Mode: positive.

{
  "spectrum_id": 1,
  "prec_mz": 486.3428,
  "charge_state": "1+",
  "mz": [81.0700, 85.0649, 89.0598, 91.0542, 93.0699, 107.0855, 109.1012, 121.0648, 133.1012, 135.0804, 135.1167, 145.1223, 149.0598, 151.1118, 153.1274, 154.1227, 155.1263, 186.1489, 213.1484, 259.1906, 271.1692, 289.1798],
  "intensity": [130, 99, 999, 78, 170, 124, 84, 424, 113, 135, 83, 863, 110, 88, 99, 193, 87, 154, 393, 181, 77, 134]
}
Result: Composition C26H48NO7+; not identified further. Confidence 0.95. Retention 636 s.
Peak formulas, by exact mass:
259.1906: C14H27O4+
213.1484: C12H21O3+
186.1489: C10H20NO2+
154.1227: C9H16NO+
153.1274: C10H17O+
151.1118: C10H15O+
149.0598: C9H9O2+
145.1223: C8H17O2+
135.1167: C10H15+
135.0804: C9H11O+
133.1012: C10H13+
121.0648: C8H9O+
109.1012: C8H13+
107.0855: C8H11+
93.0699: C7H9+
91.0542: C7H7+
85.0649: C5H9O+
81.0700: C6H9+

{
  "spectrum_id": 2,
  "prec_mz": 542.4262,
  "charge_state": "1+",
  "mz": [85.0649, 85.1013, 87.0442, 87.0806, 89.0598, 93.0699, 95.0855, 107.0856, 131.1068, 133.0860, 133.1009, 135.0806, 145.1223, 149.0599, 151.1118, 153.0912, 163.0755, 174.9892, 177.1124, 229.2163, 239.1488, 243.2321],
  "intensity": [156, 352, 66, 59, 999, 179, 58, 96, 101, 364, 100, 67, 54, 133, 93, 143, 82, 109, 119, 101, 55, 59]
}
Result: Likely formula C27H56O9 ([M+NH4]+, ion C27H60NO9+). Confidence 0.95. Retention 637 s.
Peak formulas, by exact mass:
243.2321: C15H31O2+
239.1488: C10H23O6+
229.2163: C14H29O2+
177.1124: C8H17O4+
163.0755: C10H11O2+
153.0912: C9H13O2+
151.1118: C10H15O+
149.0599: C9H9O2+
145.1223: C8H17O2+
135.0806: C9H11O+
133.1009: C10H13+
133.0860: C6H13O3+
131.1068: C7H15O2+
107.0856: C8H11+
95.0855: C7H11+
93.0699: C7H9+
89.0598: C4H9O2+
87.0806: C5H11O+
87.0442: C4H7O2+
85.1013: C6H13+
85.0649: C5H9O+

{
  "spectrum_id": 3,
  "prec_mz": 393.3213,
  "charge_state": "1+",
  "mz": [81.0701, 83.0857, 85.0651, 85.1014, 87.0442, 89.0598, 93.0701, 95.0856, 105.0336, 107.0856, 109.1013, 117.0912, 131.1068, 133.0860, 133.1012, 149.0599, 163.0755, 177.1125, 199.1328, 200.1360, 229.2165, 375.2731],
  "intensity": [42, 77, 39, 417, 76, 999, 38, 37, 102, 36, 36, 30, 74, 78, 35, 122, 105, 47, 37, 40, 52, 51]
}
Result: Likely formula C21H44O6 ([M+H]+, ion C21H45O6+). Confidence 0.94. Retention 638 s.
Peak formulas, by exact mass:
229.2165: C14H29O2+
131.1068: C7H15O2+
105.0336: C7H5O+
87.0442: C4H7O2+
85.1014: C6H13+
83.0857: C6H11+
81.0701: C6H9+

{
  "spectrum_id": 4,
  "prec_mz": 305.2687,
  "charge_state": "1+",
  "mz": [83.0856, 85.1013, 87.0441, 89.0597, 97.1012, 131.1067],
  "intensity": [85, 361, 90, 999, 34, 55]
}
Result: Likely formula C17H36O4 ([M+H]+, ion C17H37O4+). Confidence 0.99. Retention 640 s.
Possible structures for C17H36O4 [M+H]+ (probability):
CCCCCCCCCCOCCOCCOCC(C)O (in silico) 0.17
CCCCCCCCCCOCCOCCOCCCO (in silico) 0.03
not listed 0.80
Peak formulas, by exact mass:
131.1067: C7H15O2+
87.0441: C4H7O2+
85.1013: C6H13+
83.0856: C6H11+

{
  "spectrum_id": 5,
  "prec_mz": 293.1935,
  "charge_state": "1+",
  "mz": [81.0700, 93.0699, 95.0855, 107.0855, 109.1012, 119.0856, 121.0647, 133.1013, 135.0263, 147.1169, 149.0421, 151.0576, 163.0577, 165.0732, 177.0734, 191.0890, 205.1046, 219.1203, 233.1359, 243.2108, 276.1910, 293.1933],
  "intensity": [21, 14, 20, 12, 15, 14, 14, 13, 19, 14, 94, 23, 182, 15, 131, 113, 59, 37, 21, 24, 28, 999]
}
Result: Composition C18H29OS+; not identified further. Confidence 0.96. Retention 641 s.
Peak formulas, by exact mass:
293.1933: C18H29OS+ precursor
276.1910: C18H28S+•
243.2108: C18H27+
233.1359: C15H21S+
219.1203: C14H19S+
205.1046: C13H17S+
191.0890: C12H15S+
177.0734: C11H13S+
165.0732: C10H13S+
163.0577: C10H11S+
151.0576: C9H11S+
149.0421: C9H9S+
147.1169: C11H15+
135.0263: C8H7S+
133.1013: C10H13+
121.0647: C8H9O+
119.0856: C9H11+
109.1012: C8H13+
107.0855: C8H11+
95.0855: C7H11+
93.0699: C7H9+
81.0700: C6H9+

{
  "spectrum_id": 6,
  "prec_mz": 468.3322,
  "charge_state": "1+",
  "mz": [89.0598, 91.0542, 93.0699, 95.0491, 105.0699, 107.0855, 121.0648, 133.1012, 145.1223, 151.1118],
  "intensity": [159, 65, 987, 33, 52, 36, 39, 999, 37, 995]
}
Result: Tentative composition C26H46NO6+. Confidence 0.51. Retention 643 s.
Peak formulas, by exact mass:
151.1118: C10H15O+
133.1012: C10H13+
105.0699: C8H9+
93.0699: C7H9+
91.0542: C7H7+

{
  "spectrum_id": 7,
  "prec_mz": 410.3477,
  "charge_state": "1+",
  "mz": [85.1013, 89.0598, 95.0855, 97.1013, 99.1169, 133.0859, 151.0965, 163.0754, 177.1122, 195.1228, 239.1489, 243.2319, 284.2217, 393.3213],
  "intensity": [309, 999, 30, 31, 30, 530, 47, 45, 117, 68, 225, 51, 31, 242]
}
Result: Likely formula C21H44O6 ([M+NH4]+, ion C21H48NO6+). Confidence 0.94. Retention 644 s.
Peak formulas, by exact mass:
393.3213: C21H45O6+
239.1489: C10H23O6+
195.1228: C8H19O5+
151.0965: C6H15O4+
85.1013: C6H13+

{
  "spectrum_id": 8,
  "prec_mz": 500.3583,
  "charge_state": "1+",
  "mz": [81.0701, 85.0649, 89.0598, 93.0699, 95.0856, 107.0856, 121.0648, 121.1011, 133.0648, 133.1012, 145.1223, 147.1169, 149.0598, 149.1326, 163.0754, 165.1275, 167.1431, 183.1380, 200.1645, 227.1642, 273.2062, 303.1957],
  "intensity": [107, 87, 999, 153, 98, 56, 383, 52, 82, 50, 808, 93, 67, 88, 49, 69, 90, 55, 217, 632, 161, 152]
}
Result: Composition C27H50NO7+; not identified further. Confidence 0.96. Retention 645 s.
Peak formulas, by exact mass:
273.2062: C15H29O4+
227.1642: C13H23O3+
200.1645: C11H22NO2+
183.1380: C11H19O2+
167.1431: C11H19O+
165.1275: C11H17O+
163.0754: C10H11O2+
149.1326: C11H17+
149.0598: C9H9O2+
147.1169: C11H15+
145.1223: C8H17O2+
133.1012: C10H13+
133.0648: C9H9O+
121.0648: C8H9O+
107.0856: C8H11+
95.0856: C7H11+
93.0699: C7H9+
85.0649: C5H9O+
81.0701: C6H9+

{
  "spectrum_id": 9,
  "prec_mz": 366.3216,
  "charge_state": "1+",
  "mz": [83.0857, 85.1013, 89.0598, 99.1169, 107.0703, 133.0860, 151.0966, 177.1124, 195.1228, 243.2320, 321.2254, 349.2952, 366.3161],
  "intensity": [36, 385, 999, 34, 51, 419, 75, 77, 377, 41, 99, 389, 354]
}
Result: Likely formula C19H40O5 ([M+NH4]+, ion C19H44NO5+). Class: Organooxygen compounds. Confidence 0.99. Retention 645 s.
Peak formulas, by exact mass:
349.2952: C19H41O5+
195.1228: C8H19O5+
151.0966: C6H15O4+
107.0703: C4H11O3+
85.1013: C6H13+

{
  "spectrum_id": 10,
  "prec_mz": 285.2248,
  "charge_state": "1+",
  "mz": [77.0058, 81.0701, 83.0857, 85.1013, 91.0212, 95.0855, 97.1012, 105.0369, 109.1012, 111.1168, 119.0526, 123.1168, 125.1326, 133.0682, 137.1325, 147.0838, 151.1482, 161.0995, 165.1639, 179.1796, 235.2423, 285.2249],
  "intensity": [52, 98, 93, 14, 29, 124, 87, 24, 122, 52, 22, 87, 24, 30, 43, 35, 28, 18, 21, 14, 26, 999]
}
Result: Likely formula C17H32OS ([M+H]+, ion C17H33OS+). Confidence 0.91. Retention 646 s.
Peak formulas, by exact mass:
285.2249: C17H33OS+ precursor
235.2423: C17H31+
179.1796: C13H23+
165.1639: C12H21+
161.0995: C8H17OS+
151.1482: C11H19+
147.0838: C7H15OS+
137.1325: C10H17+
133.0682: C6H13OS+
125.1326: C9H17+
123.1168: C9H15+
119.0526: C5H11OS+
111.1168: C8H15+
109.1012: C8H13+
105.0369: C4H9OS+
97.1012: C7H13+
95.0855: C7H11+
91.0212: C3H7OS+
85.1013: C6H13+
83.0857: C6H11+
81.0701: C6H9+
77.0058: C2H5OS+

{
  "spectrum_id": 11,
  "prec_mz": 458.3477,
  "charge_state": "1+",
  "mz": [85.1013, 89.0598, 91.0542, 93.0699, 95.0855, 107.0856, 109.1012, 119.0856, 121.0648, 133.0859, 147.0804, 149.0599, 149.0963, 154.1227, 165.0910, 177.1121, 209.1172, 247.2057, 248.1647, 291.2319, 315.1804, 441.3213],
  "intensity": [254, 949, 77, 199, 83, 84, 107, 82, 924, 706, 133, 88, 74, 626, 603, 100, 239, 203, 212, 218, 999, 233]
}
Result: Composition C25H48NO6+; not identified further. Confidence 1.00. Retention 647 s.
Peak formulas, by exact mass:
441.3213: C25H45O6+
315.1804: C16H27O6+
248.1647: C15H22NO2+
247.2057: C17H27O+
209.1172: C12H17O3+
165.0910: C10H13O2+
154.1227: C9H16NO+
149.0963: C10H13O+
149.0599: C9H9O2+
147.0804: C10H11O+
121.0648: C8H9O+
119.0856: C9H11+
109.1012: C8H13+
107.0856: C8H11+
95.0855: C7H11+
93.0699: C7H9+
91.0542: C7H7+
85.1013: C6H13+

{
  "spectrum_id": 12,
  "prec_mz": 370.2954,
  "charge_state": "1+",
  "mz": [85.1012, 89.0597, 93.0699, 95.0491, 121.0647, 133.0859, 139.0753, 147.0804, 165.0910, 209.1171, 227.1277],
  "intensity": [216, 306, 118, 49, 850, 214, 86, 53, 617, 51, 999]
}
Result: Likely formula C21H36O4 ([M+NH4]+, ion C21H40NO4+). Class: Phenol ethers. Confidence 0.99. Retention 647 s.
Possible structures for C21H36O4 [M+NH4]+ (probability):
CCCCCCC(C)(C)c1ccc(OCCOCCOCCO)cc1 0.29
not listed 0.71
Peak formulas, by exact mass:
227.1277: C12H19O4+
165.0910: C10H13O2+
147.0804: C10H11O+
139.0753: C8H11O2+
121.0647: C8H9O+
95.0491: C6H7O+
93.0699: C7H9+
85.1012: C6H13+

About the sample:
Source given for the study: environmental samples
Mass spectrometer: Q Exactive
Study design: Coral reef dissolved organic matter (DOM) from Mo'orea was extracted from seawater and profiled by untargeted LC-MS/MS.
Material: seawater DOM (PPL extract)
Method: Q Exactive LC-MS/MS, PPL extract
Setting: coral reef, Mo'orea
Project: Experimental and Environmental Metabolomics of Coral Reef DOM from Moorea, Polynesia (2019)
